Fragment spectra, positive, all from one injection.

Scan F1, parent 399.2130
m/z 107.049/23.3[C7H7O+] 116.071/14.6[C5H10NO2+] 120.081/19.1 129.102/10.4 143.070/23.8[C7H11O3+] 156.102/87.5[C8H14NO2+] 171.065/60.1[C8H11O4+] 184.097/26.3[C9H14NO3+] 202.108/60.5[C9H16NO4+] 212.092/53.3[C10H14NO4+] 229.155/61.7[C11H21N2O3+] 240.123/76.4[C12H18NO4+] 254.118/11.9[C16H16NO2+] 263.140/10.2[C14H19N2O3+] 268.118/35.7[C13H18NO5+] 286.129/22.3[C13H20NO6+] 300.123/83.5[C17H18NO4+ loss of C2H13NO3] 301.127/10.8 318.134/32.4[C17H20NO5+ loss of C2H11NO2] 325.176/75.8[C16H25N2O5+ loss of C3H6O2] 336.144/52.2[C17H22NO6+ loss of C2H9NO] 399.213/100.0[precursor].
Call: The ion is C19H31N2O7+. Confidence 0.91. RT 3.0 min.

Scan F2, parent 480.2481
m/z 110.071/47.1[C5H8N3+] 120.081/39.7 129.102/17.7 136.076/14.2[C8H10NO+] 166.061/16.2[C7H8N3O2+] 166.087/10.7[C9H12NO2+] 212.092/35.5[C10H14NO4+] 235.119/100.0[C11H15N4O2+] 269.161/53.9[C12H21N4O3+] 272.140/17.2[C15H18N3O2+] 279.146/9.9[C13H19N4O3+] 301.119/13.8[C16H17N2O4+] 319.129/16.6[C16H19N2O5+] 319.165/15.6[C17H23N2O4+] 348.205/14.0 349.152/28.2 366.214/91.3[C17H28N5O4+] 367.217/11.9 369.145/12.7[C20H21N2O5+] 415.151/10.4 416.154/12.1 480.245/19.7[precursor].
Call: Ion C22H34N5O7+, likely [M+H]+ of C22H33N5O7; structure open. Confidence 0.97. RT 2.9 min.

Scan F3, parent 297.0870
m/z 180.081/2.1[C13H10N+] 197.108/2.3[C13H13N2+ loss of C3O4] 208.076/2.4[C14H10NO+ loss of C2H3NO3] 223.087/8.2[C14H11N2O+ loss of C2H2O3] 225.102/2.6[C14H13N2O+ loss of C2O3] 236.071/2.8[C15H10NO2+ loss of CH3NO2] 241.097/8.2[C14H13N2O2+ loss of C2O2] 251.082/32.6[C15H11N2O2+ loss of CH2O2] 252.066/3.2[C15H10NO3+ loss of CH3NO] 252.085/2.5 269.092/2.8[C15H13N2O3+ loss of CO] 279.077/1.5[C16H11N2O3+ loss of H2O] 297.087/100.0[precursor].
Call: Ion C16H13N2O4+, likely [M+H]+ of C16H12N2O4; structure open. Confidence 0.89. RT 4.8 min.

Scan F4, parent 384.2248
m/z 110.071/2.4[C5H8N3+] 112.087/3.8[C5H10N3+] 114.055/2.4[C5H8NO2+] 116.071/2.6[C5H10NO2+] 120.081/3.9 129.102/3.2 158.093/5.8[C6H12N3O2+] 175.119/3.2[C6H15N4O2+] 182.118/14.7[C10H16NO2+] 183.150/4.1[C10H19N2O+] 207.113/3.5[C11H15N2O2+] 210.113/2.4[C11H16NO3+] 211.144/2.6[C11H19N2O2+] 227.139/2.8[C11H19N2O3+] 269.093/3.1 270.097/2.7 271.140/28.0[C11H19N4O4+] 279.171/3.4[C15H23N2O3+] 324.192/8.3[C16H26N3O4+ loss of CH4N2O] 325.176/17.0[C16H25N2O5+ loss of CH5N3] 367.199/5.1[C17H27N4O5+ loss of NH3] 384.225/100.0[precursor].
Call: Precursor ion composition C17H30N5O5+; no structure assigned. RT 2.7 min.

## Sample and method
MS platform: Q Exactive
Study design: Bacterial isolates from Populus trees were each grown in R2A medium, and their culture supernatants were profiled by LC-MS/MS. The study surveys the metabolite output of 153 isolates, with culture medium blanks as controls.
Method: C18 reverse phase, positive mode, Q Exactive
Run type: medium control
Extract: methanol-water (1:1)
Dataset: Populus trees 153 microbial isolates
Repository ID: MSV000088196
